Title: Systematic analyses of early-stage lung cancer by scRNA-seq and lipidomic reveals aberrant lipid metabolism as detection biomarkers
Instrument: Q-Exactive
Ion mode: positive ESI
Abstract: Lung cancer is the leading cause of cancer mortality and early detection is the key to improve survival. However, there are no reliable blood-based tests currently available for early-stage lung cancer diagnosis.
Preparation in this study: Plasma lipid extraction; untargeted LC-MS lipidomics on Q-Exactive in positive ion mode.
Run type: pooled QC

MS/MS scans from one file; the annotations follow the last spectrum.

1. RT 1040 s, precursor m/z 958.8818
peaks = [(659.5995, 999, "C43H79O4+"), (95.0863, 704, "C7H11+"), (81.0708, 685, "C6H9+"), (67.0552, 598, "C5H7+"), (69.0708, 465, "C5H9+"), (603.5365, 429, "C39H71O4+"), (83.0864, 411, "C6H11+"), (661.6149, 384, "C43H81O4+"), (109.1020, 344, "C8H13+"), (97.1020, 295, "C7H13+"), (121.1016, 274, "C9H13+"), (685.6165, 267, "C45H81O4+"), (575.5062, 264, "C37H67O4+"), (660.6020, 253), (601.5207, 238, "C39H69O4+"), (631.5666, 221, "C41H75O4+"), (93.0709, 204, "C7H9+"), (123.1174, 197, "C9H15+"), (71.0865, 193, "C5H11+"), (135.1174, 188, "C10H15+"), (79.0549, 161, "C6H7+"), (604.5396, 156), (107.0863, 148, "C8H11+"), (85.1017, 128, "C6H13+"), (662.6146, 121, "C42H80NO4+"), (657.5752, 115, "C42H75NO4+•"), (137.1327, 109, "C10H17+"), (265.2525, 104, "C18H33O+"), (111.1176, 103, "C8H15+"), (577.5170, 100), (149.1329, 56, "C11H17+"), (91.0550, 52, "C7H7+"), (91.9318, 49), (602.5210, 45, "C38H68NO4+"), (88.1126, 44)]
2. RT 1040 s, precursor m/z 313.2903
peaks = [(313.2901, 999, "C23H37+ (precursor)"), (81.0707, 398, "C6H9+"), (95.0861, 380, "C7H11+"), (109.1019, 363, "C8H13+"), (149.1328, 258, "C11H17+ (C12H20 lost)"), (203.1799, 256, "C15H23+ (C8H14 lost)"), (135.1173, 251, "C10H15+ (C13H22 lost)"), (107.0859, 241, "C8H11+"), (121.1018, 237, "C9H13+ (C14H24 lost)"), (189.1644, 222, "C14H21+ (C9H16 lost)"), (93.0704, 206, "C7H9+"), (147.1174, 206, "C11H15+ (C12H22 lost)"), (69.0706, 174, "C5H9+"), (67.0549, 166, "C5H7+"), (83.0866, 140, "C6H11+"), (201.1648, 95, "C15H21+ (C8H16 lost)"), (217.1966, 89, "C16H25+ (C7H12 lost)"), (257.2267, 89, "C19H29+ (C4H8 lost)"), (175.1486, 86, "C13H19+ (C10H18 lost)"), (119.0860, 84, "C9H11+ (C14H26 lost)"), (123.1169, 84, "C9H15+ (C14H22 lost)"), (177.1644, 84, "C13H21+ (C10H16 lost)"), (105.0708, 80, "C8H9+"), (243.2105, 78, "C18H27+ (C5H10 lost)"), (163.1485, 77, "C12H19+ (C11H18 lost)"), (59.0613, 75), (145.1018, 74, "C11H13+ (C12H24 lost)"), (271.2280, 65), (231.2112, 65, "C17H27+ (C6H10 lost)"), (173.1330, 60, "C13H17+ (C10H20 lost)"), (187.1483, 60, "C14H19+ (C9H18 lost)"), (229.1969, 59, "C17H25+ (C6H12 lost)"), (91.9316, 58), (57.0708, 57, "C4H9+"), (91.0549, 52, "C7H7+"), (142.1598, 52)]
3. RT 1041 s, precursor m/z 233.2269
peaks = [(233.2271, 999, "C17H29+ (precursor)"), (107.0862, 602, "C8H11+ (C9H18 lost)"), (95.0863, 479, "C7H11+ (C10H18 lost)"), (121.1016, 383, "C9H13+ (C8H16 lost)"), (82.9456, 378), (81.0708, 357, "C6H9+ (C11H20 lost)"), (149.1331, 356, "C11H17+ (C6H12 lost)"), (109.1018, 323, "C8H13+ (C9H16 lost)"), (135.1173, 321, "C10H15+ (C7H14 lost)"), (93.0707, 307, "C7H9+ (C10H20 lost)"), (69.0709, 237, "C5H9+ (C12H20 lost)"), (163.1485, 205, "C12H19+ (C5H10 lost)"), (177.1638, 164, "C13H21+ (C4H8 lost)"), (83.0864, 135, "C6H11+ (C11H18 lost)"), (123.1174, 79, "C9H15+ (C8H14 lost)"), (67.0551, 70, "C5H7+ (C12H22 lost)"), (90.9774, 64), (79.0549, 61, "C6H7+ (C11H22 lost)"), (57.0707, 58, "C4H9+ (C13H20 lost)"), (178.0867, 55), (80.9485, 53), (150.1371, 52), (55.0551, 43, "C4H7+ (C13H22 lost)"), (104.9925, 40), (91.9285, 39), (105.8776, 38), (91.9338, 37), (97.1020, 35, "C7H13+ (C10H16 lost)"), (107.9672, 34), (96.0896, 33), (68.9350, 33), (152.1289, 32), (158.0286, 31), (77.9294, 31)]
4. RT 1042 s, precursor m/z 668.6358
peaks = [(369.3526, 999, "C27H45+"), (147.1172, 281, "C11H15+"), (161.1329, 241, "C12H17+"), (95.0863, 198, "C7H11+"), (135.1173, 193, "C10H15+"), (109.1018, 191, "C8H13+"), (370.3560, 182), (81.0707, 155, "C6H9+"), (175.1484, 125, "C13H19+"), (121.1017, 99, "C9H13+"), (133.1018, 98, "C10H13+"), (123.1174, 95, "C9H15+"), (83.0863, 93, "C6H11+"), (149.1327, 92, "C11H17+"), (107.0862, 72, "C8H11+"), (97.1019, 71, "C7H13+"), (105.0707, 70, "C8H9+"), (69.0708, 65, "C5H9+"), (243.2106, 64, "C18H27+"), (93.0706, 63, "C7H9+"), (71.0864, 58, "C5H11+"), (119.0862, 57, "C9H11+"), (215.1801, 55, "C16H23+"), (189.1641, 51, "C14H21+"), (203.1798, 48, "C15H23+"), (67.0551, 46, "C5H7+"), (111.1175, 45, "C8H15+"), (257.2267, 44, "C19H29+"), (259.2425, 41, "C19H31+")]
5. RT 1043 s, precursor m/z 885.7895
peaks = [(885.7894, 999, "C55H106NaO6+ (precursor)"), (71.0865, 121, "C5H11+"), (95.0862, 93, "C7H11+"), (579.5375, 79), (85.1018, 78, "C6H13+"), (601.5206, 69, "C37H70NaO4+"), (81.0706, 63, "C6H9+"), (607.5710, 49), (97.1021, 45, "C7H13+"), (109.1020, 44, "C8H13+"), (69.0708, 28, "C5H9+"), (67.0551, 26, "C5H7+"), (123.1173, 24, "C9H15+"), (83.0864, 20, "C6H11+"), (91.9308, 20), (629.5461, 19), (111.1173, 14, "C8H15+"), (582.5383, 14), (473.8902, 14), (267.2691, 13, "C18H35O+"), (119.0422, 13), (499.1838, 13), (242.9087, 12), (62.9113, 12), (184.1634, 12), (113.9369, 11), (254.8497, 11), (321.6816, 11), (260.7607, 11), (78.9300, 10), (66.9432, 10)]
6. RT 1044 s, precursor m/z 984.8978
peaks = [(687.6296, 999, "C45H83O4+"), (95.0863, 756, "C7H11+"), (81.0708, 691, "C6H9+"), (599.5046, 609, "C39H67O4+"), (688.6332, 340), (109.1018, 254, "C8H13+"), (93.0706, 232, "C7H9+"), (83.0865, 189, "C6H11+"), (79.0551, 188, "C6H7+"), (69.0709, 187, "C5H9+"), (121.1015, 165, "C9H13+"), (685.6164, 157, "C45H81O4+"), (600.5111, 153, "C39H68O4+•"), (263.2374, 135, "C18H31O+"), (85.1017, 132, "C6H13+"), (71.0861, 122, "C5H11+"), (967.8644, 120), (123.1174, 117, "C9H15+"), (984.8948, 114, "C63H118NO6+ (precursor)"), (91.0548, 114, "C7H7+"), (601.5191, 111, "C39H69O4+"), (107.0859, 110, "C8H11+"), (105.0707, 107, "C8H9+"), (97.1018, 106, "C7H13+"), (686.6163, 90, "C44H80NO4+"), (91.9336, 78), (133.1017, 76, "C10H13+"), (968.8684, 45), (135.1173, 44, "C10H15+"), (147.1172, 43, "C11H15+"), (119.0858, 42, "C9H11+"), (137.1328, 40, "C10H17+")]
7. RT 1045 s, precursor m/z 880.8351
peaks = [(579.5364, 999, "C37H71O4+"), (607.5677, 583, "C39H75O4+"), (71.0864, 353, "C5H11+"), (95.0863, 312, "C7H11+"), (580.5400, 274), (85.1020, 216, "C6H13+"), (81.0707, 215, "C6H9+"), (109.1019, 180, "C8H13+"), (608.5715, 161), (83.0864, 137, "C6H11+"), (97.1019, 127, "C7H13+"), (67.0552, 115, "C5H7+"), (69.0708, 90, "C5H9+"), (123.1174, 86, "C9H15+"), (111.1175, 58, "C8H15+")]
8. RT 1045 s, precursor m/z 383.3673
peaks = [(383.3690, 999, "C28H47+ (precursor)"), (95.0863, 563, "C7H11+"), (81.0707, 560, "C6H9+"), (103.0764, 410), (161.1331, 405, "C12H17+"), (147.1174, 398, "C11H15+"), (109.1019, 370, "C8H13+"), (135.1172, 350, "C10H15+"), (83.0864, 258, "C6H11+"), (69.0708, 236, "C5H9+"), (149.1329, 219, "C11H17+"), (107.0860, 214, "C8H11+"), (93.0704, 202, "C7H9+"), (97.1018, 188, "C7H13+"), (163.1487, 178, "C12H19+"), (119.0861, 176, "C9H11+"), (121.1016, 163, "C9H13+"), (175.1487, 158, "C13H19+"), (133.1020, 156, "C10H13+"), (189.1644, 145, "C14H21+ (C14H26 lost)"), (123.1172, 145, "C9H15+"), (67.0550, 143, "C5H7+"), (57.0707, 140, "C4H9+"), (71.0864, 122, "C5H11+"), (247.2428, 116, "C18H31+ (C10H16 lost)"), (215.1796, 74, "C16H23+ (C12H24 lost)"), (59.0613, 72), (59.0501, 71), (203.1798, 70, "C15H23+ (C13H24 lost)"), (273.2581, 66, "C20H33+ (C8H14 lost)"), (88.1128, 63), (301.2886, 62, "C22H37+ (C6H10 lost)"), (217.1958, 62, "C16H25+ (C12H22 lost)"), (91.9286, 62), (111.1174, 61, "C8H15+"), (137.1329, 60, "C10H17+")]
9. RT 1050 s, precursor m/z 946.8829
peaks = [(88.1129, 999), (95.0863, 456, "C7H11+"), (91.9331, 424), (81.0707, 400, "C6H9+"), (647.5969, 375, "C42H79O4+"), (67.0550, 359, "C5H7+"), (83.0863, 304, "C6H11+"), (673.6132, 275, "C44H81O4+"), (603.5311, 246), (71.0864, 242, "C5H11+"), (69.0707, 156, "C5H9+"), (675.6326, 150, "C44H83O4+"), (649.6157, 143, "C42H81O4+"), (575.5064, 117, "C37H67O4+"), (85.1021, 116, "C6H13+"), (97.1015, 85, "C7H13+"), (102.1285, 77), (896.8594, 75), (123.1169, 73, "C9H15+"), (424.7413, 72), (181.1016, 69, "C14H13+"), (406.3734, 68, "C26H48NO2+"), (92.9395, 65)]
10. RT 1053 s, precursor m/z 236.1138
peaks = [(118.1233, 999), (159.0657, 356, "C7H11O4+ (C2H7NO2 lost)"), (119.1267, 109), (116.9686, 103), (195.0373, 67), (86.0971, 66), (91.9337, 48)]
11. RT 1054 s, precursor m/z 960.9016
peaks = [(661.6134, 999, "C43H81O4+"), (95.0863, 627, "C7H11+"), (88.1129, 596), (81.0708, 530, "C6H9+"), (577.5197, 492, "C37H69O4+"), (69.0708, 456, "C5H9+"), (603.5376, 361, "C39H71O4+"), (102.1284, 360), (687.6287, 347, "C45H83O4+"), (109.1019, 322, "C8H13+"), (91.9305, 320), (83.0863, 264, "C6H11+"), (67.0550, 253, "C5H7+"), (71.0863, 243, "C5H11+"), (97.1019, 229, "C7H13+"), (662.6198, 200), (135.1173, 137, "C10H15+"), (93.0704, 130, "C7H9+"), (123.1175, 117, "C9H15+"), (604.5417, 115), (688.6319, 104), (121.1015, 102, "C9H13+"), (578.5264, 86), (85.1016, 84, "C6H13+"), (689.6436, 82, "C45H85O4+"), (111.1174, 81, "C8H15+"), (79.0551, 80, "C6H7+"), (605.5499, 64, "C39H73O4+"), (549.4971, 64), (931.7285, 62), (467.2530, 61), (146.8127, 59), (290.1703, 52), (68.8822, 50)]
12. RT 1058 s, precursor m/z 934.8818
peaks = [(577.5213, 999, "C37H69O4+"), (661.6148, 960, "C43H81O4+"), (635.5991, 957, "C41H79O4+"), (95.0862, 832, "C7H11+"), (81.0707, 706, "C6H9+"), (71.0865, 688, "C5H11+"), (109.1018, 510, "C8H13+"), (83.0864, 484, "C6H11+"), (69.0708, 482, "C5H9+"), (85.1020, 449, "C6H13+"), (97.1018, 441, "C7H13+"), (633.5833, 384, "C41H77O4+"), (67.0551, 360, "C5H7+"), (662.6151, 324, "C42H80NO4+"), (605.5586, 301, "C39H73O4+"), (636.6000, 239), (123.1173, 235, "C9H15+"), (663.6291, 221, "C43H83O4+"), (88.1126, 207), (135.1172, 207, "C10H15+"), (578.5209, 204, "C36H68NO4+"), (549.4889, 167, "C35H65O4+"), (111.1174, 157, "C8H15+"), (91.9321, 86), (689.6399, 86), (119.0500, 84, "C8H7O+"), (121.1014, 84, "C9H13+"), (125.1328, 80, "C9H17+"), (664.6307, 73), (79.0548, 71, "C6H7+"), (606.5522, 66, "C38H72NO4+"), (137.1326, 59, "C10H17+"), (661.5101, 58), (934.8899, 55, "C59H116NO6+ (precursor)"), (107.0860, 55, "C8H11+"), (93.0707, 49, "C7H9+")]
13. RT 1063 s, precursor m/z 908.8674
peaks = [(607.5681, 999, "C39H75O4+"), (91.9310, 435), (608.5712, 247), (85.1018, 215, "C6H13+"), (95.0860, 207, "C7H11+"), (81.0705, 201, "C6H9+"), (71.0863, 177, "C5H11+"), (109.1021, 76, "C8H13+"), (83.0863, 73, "C6H11+"), (67.0550, 69, "C5H7+"), (218.9219, 54), (275.8379, 50), (325.1222, 47), (119.1451, 45), (168.9192, 45), (68.0454, 42), (97.1018, 42, "C7H13+"), (248.0513, 41)]
14. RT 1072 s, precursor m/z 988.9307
peaks = [(689.6472, 999, "C45H85O4+"), (603.5372, 576, "C39H71O4+"), (95.0865, 467, "C7H11+"), (690.6458, 330, "C44H84NO4+"), (69.0706, 307, "C5H9+"), (81.0705, 300, "C6H9+"), (83.0862, 283, "C6H11+"), (109.1018, 258, "C8H13+"), (88.1129, 224), (604.5385, 119), (135.1177, 117, "C10H15+"), (91.9329, 116), (85.1018, 116, "C6H13+"), (687.6275, 105), (97.1020, 100, "C7H13+"), (79.0549, 96, "C6H7+"), (71.0863, 79, "C5H11+"), (121.1010, 72, "C9H13+"), (628.1884, 69), (691.6547, 68), (715.6604, 67, "C47H87O4+"), (93.0707, 65, "C7H9+"), (676.7695, 58, "C47H98N+"), (103.0471, 53), (166.0736, 53), (71.0322, 45)]
15. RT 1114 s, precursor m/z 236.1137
peaks = [(118.1233, 999), (159.0656, 370, "C7H11O4+ (C2H7NO2 lost)"), (119.1265, 123), (116.9687, 115), (86.0971, 64), (195.0362, 62), (132.1386, 51)]

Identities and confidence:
1 (958.8818): Composition C61H116NO6+; not identified further.
2 (313.2903): Composition C23H37+; not identified further.
3 (233.2269): Composition C17H29+; not identified further.
Possible structures for C17H30O [M+H-H2O]+ (probability): 0.24 heptadeca-7,9,12-trien-6-ol, CCCCC=CCC=CC=CC(O)CCCCC; 0.07 heptadeca-9,11,14-trien-8-ol, CCC=CCC=CC=CC(O)CCCCCCC; 0.06 CC(C)=CCCC1=CCC(C)(C(C)(C)O)C(C)C1; 0.63 none of these
4 (668.6358): Lipid: CE 18:1 (C45H78O2, [M+NH4]+).
5 (885.7895): C55H106NaO6+; most likely C55H106O6 as [M+Na]+. No structure assigned. Likely class: Glycerolipids.
6 (984.8978): Composition C63H118NO6+; not identified further. Likely class: Glycerolipids.
7 (880.8351): [M+NH4]+ of TG 52:0, C55H106O6 (rule-based lipid annotation).
8 (383.3673): Composition C28H47+; not identified further. Likely class: Steroids and steroid derivatives.
Possible structures (probability): 0.26 Campesterol, CC(C)C(C)CCC(C)C1CCC2C3CC=C4CC(O)CCC4(C)C3CCC12C as [M+H-H2O]+; 0.04 6alpha-hydroxycampestanol, CC(C)C(C)CCC(C)C1CCC2C3CC(O)C4CC(O)CCC4(C)C3CCC12C as [M+H-2H2O]+; 0.70 none of these
9 (946.8829): Composition C60H116NO6+; not identified further. Likely class: Glycerolipids.
10 (236.1138): Composition C9H18NO6+; not identified further.
11 (960.9016): Composition C61H118NO6+; not identified further. Likely class: Glycerolipids.
12 (934.8818): Composition C59H116NO6+; not identified further. Likely class: Glycerolipids.
13 (908.8674): triacylglycerol; TG 54:0; C57H110O6; [M+NH4]+.
14 (988.9307): Composition C63H122NO6+; not identified further.
15 (236.1137): Composition C9H18NO6+; not identified further.
